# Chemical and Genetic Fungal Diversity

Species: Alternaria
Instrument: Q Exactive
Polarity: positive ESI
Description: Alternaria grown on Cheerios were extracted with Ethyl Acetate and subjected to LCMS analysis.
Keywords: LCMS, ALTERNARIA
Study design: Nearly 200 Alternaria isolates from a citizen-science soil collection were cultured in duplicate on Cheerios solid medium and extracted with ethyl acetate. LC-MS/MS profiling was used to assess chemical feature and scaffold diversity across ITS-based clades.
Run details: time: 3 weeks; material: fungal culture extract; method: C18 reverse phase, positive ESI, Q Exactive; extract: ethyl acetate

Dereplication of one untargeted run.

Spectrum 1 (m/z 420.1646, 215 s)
[55.0181, 461] = C3H3O+|[81.0698, 470] = C6H9+|[121.0643, 421] = C8H9O+|[137.0596, 479] = C8H9O2+|[159.0802, 519] = C11H11O+|[161.0592, 418] = C10H9O2+|[163.0746, 518] = C10H11O2+|[173.0959, 697] = C12H13O+|[179.0701, 458] = C10H11O3+|[197.0960, 887] = C14H13O+|[199.1116, 465] = C14H15O+|[201.0905, 418] = C13H13O2+|[206.0809, 1000] = C11H12NO3+|[215.1061, 798] = C14H15O2+|[225.0912, 710] = C15H13O2+|[239.1058, 675] = C16H15O2+|[243.1029, 490] = C18H13N+•|[261.1112, 475] = C15H17O4+|[267.1015, 713] = C17H15O3+|[295.0945, 540]|[338.1390, 499] = C20H20NO4+ (CH6O4 lost)|[384.1412, 627]
What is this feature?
C21H26NO8+; most likely C21H25NO8 as [M+H]+. No structure assigned. Estimated probability 0.91.

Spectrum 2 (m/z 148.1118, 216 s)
[69.0335, 17]|[79.0540, 33] = C6H7+ (C4H7N lost)|[81.0697, 19] = C6H9+ (C4H5N lost)|[91.0540, 63] = C7H7+ (C3H7N lost)|[93.0697, 91] = C7H9+ (C3H5N lost)|[103.0541, 24] = C8H7+ (C2H7N lost)|[105.0334, 30]|[105.0698, 64] = C8H9+ (C2H5N lost)|[107.0490, 21]|[107.0854, 68] = C8H11+ (C2H3N lost)|[119.0852, 36] = C9H11+ (CH3N lost)|[121.0646, 76]|[121.1009, 71] = C9H13+ (HCN lost)|[131.0489, 24]|[131.0853, 329] = C10H11+ (NH3 lost)|[133.0884, 25]|[146.0961, 30]|[148.1117, 1000] = C10H14N+ (precursor)
What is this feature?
Composition C10H14N+; not identified further. Estimated probability 1.00.

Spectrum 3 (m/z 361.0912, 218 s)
[163.0724, 55]|[207.0648, 62] = C11H11O4+|[207.1002, 56]|[217.0491, 117] = C12H9O4+|[255.0648, 70] = C15H11O4+|[259.0598, 111] = C14H11O5+|[273.0757, 154] = C15H13O5+ (C3H4O3 lost)|[273.1219, 63]|[283.0599, 52] = C16H11O5+ (C2H6O3 lost)|[287.0545, 460] = C15H11O6+ (C3H6O2 lost)|[288.0593, 75]|[301.0700, 598] = C16H13O6+ (C2H4O2 lost)|[302.0776, 1000] = C16H14O6+•|[303.0811, 95]|[311.0543, 73] = C17H11O6+ (CH6O2 lost)|[315.0852, 97] = C17H15O6+ (CH2O2 lost)|[361.0904, 50] = C18H17O8+ (precursor)
What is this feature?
Composition C18H17O8+; not identified further. Estimated probability 1.00.

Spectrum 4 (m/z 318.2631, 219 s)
[109.1009, 205] = C8H13+|[119.0852, 74] = C9H11+|[121.1009, 366] = C9H13+|[125.0959, 210] = C8H13O+|[127.1115, 629] = C8H15O+|[133.1009, 165] = C10H13+|[143.1063, 467] = C8H15O2+|[145.1008, 73] = C11H13+|[147.1165, 160] = C11H15+|[151.1115, 72] = C10H15O+|[159.1164, 462] = C12H15+|[161.1322, 98] = C12H17+|[163.0723, 146]|[189.1634, 659] = C14H21+|[201.1635, 287] = C15H21+|[207.1739, 316] = C14H23O+|[219.1738, 559] = C15H23O+ (C2H13NO3 lost)|[225.1087, 79]|[237.1843, 1000] = C15H25O2+ (C2H11NO2 lost)|[255.1948, 705] = C15H27O3+ (C2H9NO lost)|[257.0806, 164]|[273.2055, 342] = C15H29O4+ (C2H7N lost)
Identity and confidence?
C17H36NO4+; most likely C17H32O4 as [M+NH4]+. No structure assigned. Estimated probability 0.96.

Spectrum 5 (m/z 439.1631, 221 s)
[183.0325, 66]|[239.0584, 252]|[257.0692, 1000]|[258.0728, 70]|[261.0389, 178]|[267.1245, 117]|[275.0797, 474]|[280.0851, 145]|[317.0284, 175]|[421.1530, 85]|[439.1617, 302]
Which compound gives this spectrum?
No confident match or formula.

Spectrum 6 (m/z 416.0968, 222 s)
[96.0442, 73] = C5H6NO+|[98.0599, 586] = C5H8NO+|[126.0548, 51] = C6H8NO2+|[175.0385, 59] = C10H7O3+|[231.0284, 77] = C12H7O5+|[243.0284, 66] = C13H7O5+|[247.0232, 126] = C12H7O6+|[259.0232, 186] = C13H7O6+|[283.0833, 67] = C16H13NO4+•|[287.0181, 662]|[288.0213, 57]|[291.0494, 106] = C14H11O7+|[303.0489, 47] = C15H11O7+|[305.0284, 108] = C14H9O8+|[310.0704, 277] = C17H12NO5+|[319.0439, 275] = C15H11O8+ (C5H7NO lost)|[338.0652, 103] = C18H12NO6+ (C2H6O3 lost)|[339.0727, 102] = C18H13NO6+•|[354.0963, 133] = C19H16NO6+ (CH2O3 lost)|[356.0757, 71] = C18H14NO7+ (C2H4O2 lost)|[398.0860, 216] = C20H16NO8+ (H2O lost)|[416.0965, 1000] = C20H18NO9+ (precursor)
Identity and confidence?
Composition C20H18NO9+; not identified further. Estimated probability 0.97.

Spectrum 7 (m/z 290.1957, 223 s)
[85.0646, 193] = C5H9O+|[98.0963, 56] = C6H12N+|[116.1068, 524] = C6H14NO+|[126.0911, 50] = C7H12NO+|[132.1017, 153] = C6H14NO2+|[144.1016, 288] = C7H14NO2+|[190.1434, 1000] = C9H20NO3+|[191.1469, 47]|[244.1539, 42] = C12H22NO4+ (C2H6O lost)|[249.0726, 46]|[272.1853, 67] = C14H26NO4+ (H2O lost)
Best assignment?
C14H28NO5+; most likely C14H27NO5 as [M+H]+. No structure assigned. Likely class: Carboxylic acids and derivatives. Estimated probability 0.98.

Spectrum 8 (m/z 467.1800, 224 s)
[147.0915, 79] = C9H11N2+|[189.1021, 86] = C11H13N2O+|[190.0861, 76] = C11H12NO2+|[191.0701, 43] = C11H11O3+|[199.0864, 295] = C12H11N2O+|[215.0700, 155] = C13H11O3+|[233.0805, 191] = C13H13O4+|[243.0649, 478] = C14H11O4+|[389.1490, 57] = C23H21N2O4+ (C2H6O3 lost)|[419.1598, 86] = C24H23N2O5+ (CH4O2 lost)|[426.1508, 42]|[431.1593, 1000] = C25H23N2O5+ (2 H2O lost)|[432.1626, 176]|[449.1701, 80] = C25H25N2O6+ (H2O lost)
Best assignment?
C25H27N2O7+; most likely C25H26N2O7 as [M+H]+. No structure assigned. Estimated probability 0.78.
